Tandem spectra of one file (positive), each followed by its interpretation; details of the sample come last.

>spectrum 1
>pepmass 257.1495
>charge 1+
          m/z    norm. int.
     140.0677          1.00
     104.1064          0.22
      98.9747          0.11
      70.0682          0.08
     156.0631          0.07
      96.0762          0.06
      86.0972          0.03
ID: The ion is C10H22N2NaO4+. tR 0.8 min.
Fragment ions: 156.0631 C5H11NNaO3+; 140.0677 C5H11NNaO2+; 104.1064 C5H14NO+

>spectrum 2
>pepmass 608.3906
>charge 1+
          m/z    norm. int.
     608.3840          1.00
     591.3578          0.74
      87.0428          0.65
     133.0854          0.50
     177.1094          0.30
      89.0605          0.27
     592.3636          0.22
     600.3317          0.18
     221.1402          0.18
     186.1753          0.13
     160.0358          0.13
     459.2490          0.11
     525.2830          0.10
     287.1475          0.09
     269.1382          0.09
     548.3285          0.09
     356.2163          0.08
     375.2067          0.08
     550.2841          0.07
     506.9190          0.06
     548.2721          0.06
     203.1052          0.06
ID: The ion is C26H58NO14+. Likely class: Organooxygen compounds. tR 0.8 min.
Fragment ions: 608.3840 C26H58NO14+ (precursor); 591.3578 C26H55O14+; 548.3285 C23H50NO13+; 287.1475 C14H23O6+; 269.1382 C14H21O5+; 221.1402 C13H19NO2+•; 203.1052 C13H15O2+; 133.0854 C6H13O3+; 89.0605 C4H9O2+

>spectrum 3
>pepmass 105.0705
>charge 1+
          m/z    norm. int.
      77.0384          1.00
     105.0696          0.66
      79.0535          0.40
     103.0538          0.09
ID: The ion is C8H9+. tR 3.0 min.
Fragment ions: 105.0696 C8H9+ (precursor); 79.0535 C6H7+; 77.0384 C6H5+

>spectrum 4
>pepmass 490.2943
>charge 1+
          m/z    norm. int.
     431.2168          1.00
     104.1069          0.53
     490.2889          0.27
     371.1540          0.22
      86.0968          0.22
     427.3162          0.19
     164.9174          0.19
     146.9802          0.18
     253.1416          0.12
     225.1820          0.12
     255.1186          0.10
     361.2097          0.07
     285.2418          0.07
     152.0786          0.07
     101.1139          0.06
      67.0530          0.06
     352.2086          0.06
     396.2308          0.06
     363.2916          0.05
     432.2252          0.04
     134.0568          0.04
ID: [M+Na]+ of LPC 14:0, C22H46NO7P. tR 3.2 min.
Fragment ions: 490.2889 C22H46NNaO7P+ (precursor); 431.2168 C19H37NaO7P+; 361.2097 C16H35NaO5P+; 285.2418 C17H33O3+; 225.1820 C12H26NaO2+; 104.1069 C5H14NO+; 86.0968 C5H12N+

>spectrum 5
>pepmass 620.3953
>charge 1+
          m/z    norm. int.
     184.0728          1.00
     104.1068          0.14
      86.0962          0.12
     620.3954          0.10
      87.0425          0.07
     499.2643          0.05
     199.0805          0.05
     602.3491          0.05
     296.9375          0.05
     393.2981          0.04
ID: The ion is C31H59NO9P+. Likely class: Glycerophospholipids. tR 3.7 min.
Fragment ions: 620.3954 C31H59NO9P+ (precursor); 184.0728 C5H15NO4P+; 104.1068 C5H14NO+; 86.0962 C5H12N+

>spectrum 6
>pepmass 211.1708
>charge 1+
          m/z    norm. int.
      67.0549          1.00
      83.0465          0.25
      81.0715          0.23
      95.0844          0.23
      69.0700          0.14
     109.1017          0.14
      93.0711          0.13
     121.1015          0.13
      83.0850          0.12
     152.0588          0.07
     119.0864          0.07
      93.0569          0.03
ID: The ion is C13H23O2+. tR 4.3 min.
Fragment ions: 121.1015 C9H13+; 109.1017 C8H13+; 95.0844 C7H11+; 83.0850 C6H11+; 69.0700 C5H9+; 67.0549 C5H7+

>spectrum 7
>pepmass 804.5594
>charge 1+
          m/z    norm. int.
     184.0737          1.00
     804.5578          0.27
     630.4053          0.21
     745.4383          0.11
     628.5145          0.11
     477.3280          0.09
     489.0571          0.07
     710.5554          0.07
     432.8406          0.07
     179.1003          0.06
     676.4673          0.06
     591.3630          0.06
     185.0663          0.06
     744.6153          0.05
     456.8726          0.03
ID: Level 3: PC 38:7 | C46H78NO8P | [M+H]+. Sum composition; the individual chains are not resolved. tR 5.1 min.
Fragment ions: 804.5578 C46H79NO8P+ (precursor); 676.4673 C39H67NO6P+; 630.4053 C37H59O6P+•; 184.0737 C5H15NO4P+

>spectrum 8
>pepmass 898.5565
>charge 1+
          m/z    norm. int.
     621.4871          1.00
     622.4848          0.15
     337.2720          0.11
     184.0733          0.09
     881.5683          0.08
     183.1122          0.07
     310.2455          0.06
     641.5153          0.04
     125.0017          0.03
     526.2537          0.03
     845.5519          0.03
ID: PI 38:7, C47H77O13P, [M+NH4]+; phosphatidylinositol by its class-specific fragments. Sum composition; the individual chains are not resolved. tR 5.2 min.
Fragment ions: 337.2720 C21H37O3+

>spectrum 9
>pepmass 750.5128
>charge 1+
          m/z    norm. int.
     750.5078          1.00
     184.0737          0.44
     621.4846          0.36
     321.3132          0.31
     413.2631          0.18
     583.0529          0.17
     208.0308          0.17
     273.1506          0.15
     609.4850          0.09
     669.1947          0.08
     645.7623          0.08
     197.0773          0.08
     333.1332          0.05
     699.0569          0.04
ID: Fragments are those of a phosphatidylcholine. Mass fits PC 34:6, C42H72NO8P, as [M+H]+. Only the total of carbons and double bonds is known. tR 5.4 min.
Fragment ions: 750.5078 C42H73NO8P+ (precursor); 413.2631 C19H42O7P+; 321.3132 C22H41O+; 273.1506 C20H19N+•; 184.0737 C5H15NO4P+

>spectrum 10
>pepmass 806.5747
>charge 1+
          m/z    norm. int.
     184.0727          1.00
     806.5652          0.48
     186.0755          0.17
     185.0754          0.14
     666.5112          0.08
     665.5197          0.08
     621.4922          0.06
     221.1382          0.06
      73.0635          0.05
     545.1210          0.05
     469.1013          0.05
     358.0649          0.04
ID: Lipid: PC 38:6 (C46H80NO8P, [M+H]+). tR 5.4 min.
Fragment ions: 806.5652 C46H81NO8P+ (precursor); 666.5112 C42H68NO5+; 184.0727 C5H15NO4P+

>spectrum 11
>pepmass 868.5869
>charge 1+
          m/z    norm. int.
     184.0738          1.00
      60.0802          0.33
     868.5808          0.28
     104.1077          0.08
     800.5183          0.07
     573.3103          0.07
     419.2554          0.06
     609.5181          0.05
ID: The ion is best explained as C51H83NO8P+. tR 5.7 min.
Fragment ions: 868.5808 C51H83NO8P+ (precursor); 800.5183 C46H75NO8P+; 184.0738 C5H15NO4P+; 104.1077 C5H14NO+; 60.0802 C3H10N+

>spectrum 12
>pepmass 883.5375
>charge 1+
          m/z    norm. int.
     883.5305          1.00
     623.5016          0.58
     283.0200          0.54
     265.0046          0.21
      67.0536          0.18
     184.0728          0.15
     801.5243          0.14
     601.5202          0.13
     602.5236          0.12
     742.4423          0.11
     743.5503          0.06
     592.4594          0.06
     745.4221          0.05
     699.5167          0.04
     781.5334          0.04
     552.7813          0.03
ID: [M+Na]+ of PI 36:3, C45H81O13P. tR 5.7 min.
Fragment ions: 883.5305 C45H81NaO13P+ (precursor); 745.4221 C36H67NaO12P+; 601.5202 C39H69O4+; 184.0728 C9H12O4+•; 67.0536 C5H7+

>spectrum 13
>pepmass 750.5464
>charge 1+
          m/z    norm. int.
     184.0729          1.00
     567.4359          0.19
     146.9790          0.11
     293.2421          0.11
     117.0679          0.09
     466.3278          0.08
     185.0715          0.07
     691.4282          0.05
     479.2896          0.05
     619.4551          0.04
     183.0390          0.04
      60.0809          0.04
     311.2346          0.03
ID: Ion C43H77NO7P+, likely [M+H]+ of C43H76NO7P; structure open. Likely class: Glycerophospholipids. tR 5.8 min.
Fragment ions: 567.4359 C30H64O7P+; 479.2896 C27H44O5P+; 466.3278 C23H49NO6P+; 184.0729 C5H15NO4P+

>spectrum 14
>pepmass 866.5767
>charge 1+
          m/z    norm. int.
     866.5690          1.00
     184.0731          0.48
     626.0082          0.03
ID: The ion is best explained as C51H81NO8P+. tR 5.8 min.
Fragment ions: 866.5690 C51H81NO8P+ (precursor); 184.0731 C5H15NO4P+

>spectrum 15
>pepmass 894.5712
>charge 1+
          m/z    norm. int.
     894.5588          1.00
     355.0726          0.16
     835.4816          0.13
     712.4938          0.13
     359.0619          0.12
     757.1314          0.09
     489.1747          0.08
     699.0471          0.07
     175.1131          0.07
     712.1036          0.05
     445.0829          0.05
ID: Not annotated. tR 6.0 min.

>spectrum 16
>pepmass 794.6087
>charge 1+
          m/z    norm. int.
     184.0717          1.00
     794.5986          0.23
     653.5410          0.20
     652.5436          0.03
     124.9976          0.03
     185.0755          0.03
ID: [M+H]+ of PC O-38:5, C46H84NO7P (rule-based lipid annotation). tR 6.5 min.
Fragment ions: 794.5986 C46H85NO7P+ (precursor); 184.0717 C9H12O4+•

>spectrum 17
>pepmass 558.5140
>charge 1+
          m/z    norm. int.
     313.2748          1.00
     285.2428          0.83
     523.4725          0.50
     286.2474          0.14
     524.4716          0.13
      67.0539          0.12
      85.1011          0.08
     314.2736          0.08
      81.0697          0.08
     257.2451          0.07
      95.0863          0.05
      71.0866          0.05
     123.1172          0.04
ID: Level 3: DG 14:0_16:0 | C33H64O5 | [M+NH4]+. Branching and the place of the chain on the backbone are not determined. tR 6.7 min.
Fragment ions: 523.4725 C33H63O4+; 313.2748 C19H37O3+; 285.2428 C17H33O3+; 95.0863 C7H11+; 85.1011 C6H13+; 81.0697 C6H9+; 67.0539 C5H7+

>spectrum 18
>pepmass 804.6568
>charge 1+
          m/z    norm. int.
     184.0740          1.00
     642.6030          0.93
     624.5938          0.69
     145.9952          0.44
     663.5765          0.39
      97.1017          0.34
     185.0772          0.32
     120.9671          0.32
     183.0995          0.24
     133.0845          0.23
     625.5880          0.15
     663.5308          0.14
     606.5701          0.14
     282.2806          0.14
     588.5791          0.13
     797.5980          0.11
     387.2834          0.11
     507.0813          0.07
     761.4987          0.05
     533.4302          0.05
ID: Level 3: PC 37:0 | C45H90NO8P | [M+H]+. tR 6.8 min.
Fragment ions: 663.5308 C37H76O7P+; 642.6030 C39H80NO5+; 625.5880 C43H77O2+; 624.5938 C39H78NO4+; 533.4302 C30H62O5P+; 282.2806 C18H36NO+; 184.0740 C5H15NO4P+; 97.1017 C7H13+

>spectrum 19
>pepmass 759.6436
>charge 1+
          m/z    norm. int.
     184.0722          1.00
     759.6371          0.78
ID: SM 38:1;O2, C43H87N2O6P, [M+H]+; sphingomyelin by its class-specific fragments. Only the total of carbons and double bonds is known. tR 6.8 min.
Fragment ions: 759.6371 C43H88N2O6P+ (precursor); 184.0722 C5H15NO4P+

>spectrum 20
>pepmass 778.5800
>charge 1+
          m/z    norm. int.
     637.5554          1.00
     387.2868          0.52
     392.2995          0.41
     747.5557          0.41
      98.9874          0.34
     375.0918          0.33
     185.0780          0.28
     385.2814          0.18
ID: Ion C45H81NO7P+, likely [M+H]+ of C45H80NO7P; structure open. Likely class: Glycerophospholipids. tR 6.8 min.
Fragment ions: 747.5557 C44H78NO6P+•; 637.5554 C43H73O3+; 387.2868 C25H39O3+

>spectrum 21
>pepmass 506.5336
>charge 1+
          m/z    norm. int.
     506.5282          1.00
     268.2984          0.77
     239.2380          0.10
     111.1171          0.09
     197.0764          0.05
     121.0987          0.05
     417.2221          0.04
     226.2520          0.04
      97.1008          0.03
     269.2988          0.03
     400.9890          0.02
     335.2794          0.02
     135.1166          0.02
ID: Ion C34H68NO+, likely [M+H]+ of C34H67NO; structure open. tR 6.9 min.
Fragment ions: 506.5282 C34H68NO+ (precursor); 268.2984 C18H38N+; 239.2380 C16H31O+; 226.2520 C15H32N+; 111.1171 C8H15+; 97.1008 C7H13+
Structure candidates for C34H67NO [M+H]+, most likely first: N-[(Z)-octadec-9-enyl]hexadecanamide, CCCCCCCCC=CCCCCCCCCNC(=O)CCCCCCCCCCCCCCC: 46%; not listed: 54%

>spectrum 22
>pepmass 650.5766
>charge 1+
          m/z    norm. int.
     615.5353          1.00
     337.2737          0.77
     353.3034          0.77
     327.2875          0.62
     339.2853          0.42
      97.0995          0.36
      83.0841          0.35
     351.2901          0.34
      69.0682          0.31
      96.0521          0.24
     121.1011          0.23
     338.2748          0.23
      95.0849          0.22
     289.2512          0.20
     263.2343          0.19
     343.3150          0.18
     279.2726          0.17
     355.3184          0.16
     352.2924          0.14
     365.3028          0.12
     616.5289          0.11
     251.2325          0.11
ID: DG 37:3, C40H72O5, [M+NH4]+; diacylglycerol by its class-specific fragments. Sum composition; the individual chains are not resolved. tR 6.9 min.
Fragment ions: 616.5289 C39H70NO4+; 615.5353 C40H71O4+; 365.3028 C23H41O3+; 355.3184 C22H43O3+; 353.3034 C22H41O3+; 351.2901 C22H39O3+; 337.2737 C21H37O3+; 327.2875 C20H39O3+; 289.2512 C20H33O+; 121.1011 C9H13+; 95.0849 C7H11+

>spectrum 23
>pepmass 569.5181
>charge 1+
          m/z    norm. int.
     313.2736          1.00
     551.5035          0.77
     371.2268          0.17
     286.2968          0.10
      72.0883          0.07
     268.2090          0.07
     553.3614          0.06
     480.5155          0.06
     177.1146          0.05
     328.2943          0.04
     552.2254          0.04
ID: Tentative composition C35H69O5+. tR 7.0 min.
Fragment ions: 551.5035 C35H67O4+; 313.2736 C19H37O3+

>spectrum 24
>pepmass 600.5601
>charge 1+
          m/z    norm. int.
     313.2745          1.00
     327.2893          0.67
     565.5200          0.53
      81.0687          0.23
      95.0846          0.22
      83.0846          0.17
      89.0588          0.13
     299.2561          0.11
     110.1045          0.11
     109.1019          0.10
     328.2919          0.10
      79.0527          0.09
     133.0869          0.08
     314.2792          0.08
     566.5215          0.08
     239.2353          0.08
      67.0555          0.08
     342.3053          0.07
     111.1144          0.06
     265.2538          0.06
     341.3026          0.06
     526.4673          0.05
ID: DG 16:0_17:0, C36H70O5, [M+NH4]+; diacylglycerol by its class-specific fragments. Branching and the place of the chain on the backbone are not determined. tR 7.1 min.
Fragment ions: 565.5200 C36H69O4+; 341.3026 C21H41O3+; 327.2893 C20H39O3+; 313.2745 C19H37O3+; 299.2561 C18H35O3+; 265.2538 C18H33O+; 239.2353 C16H31O+; 109.1019 C8H13+; 95.0846 C7H11+; 83.0846 C6H11+; 81.0687 C6H9+

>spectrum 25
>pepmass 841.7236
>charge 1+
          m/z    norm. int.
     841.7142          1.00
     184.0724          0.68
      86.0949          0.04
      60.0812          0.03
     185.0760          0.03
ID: SM 44:2;O2, C49H97N2O6P, [M+H]+; sphingomyelin by its class-specific fragments. Sum composition; the individual chains are not resolved. tR 7.2 min.
Fragment ions: 841.7142 C49H98N2O6P+ (precursor); 184.0724 C5H15NO4P+; 60.0812 C3H10N+

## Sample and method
MS platform: 6560 Q-TOF LC/MS
Study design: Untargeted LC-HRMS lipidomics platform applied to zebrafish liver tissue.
Sample: run type: pooled QC
Title: Lipidomics of zebrafish liver tissues
Accession: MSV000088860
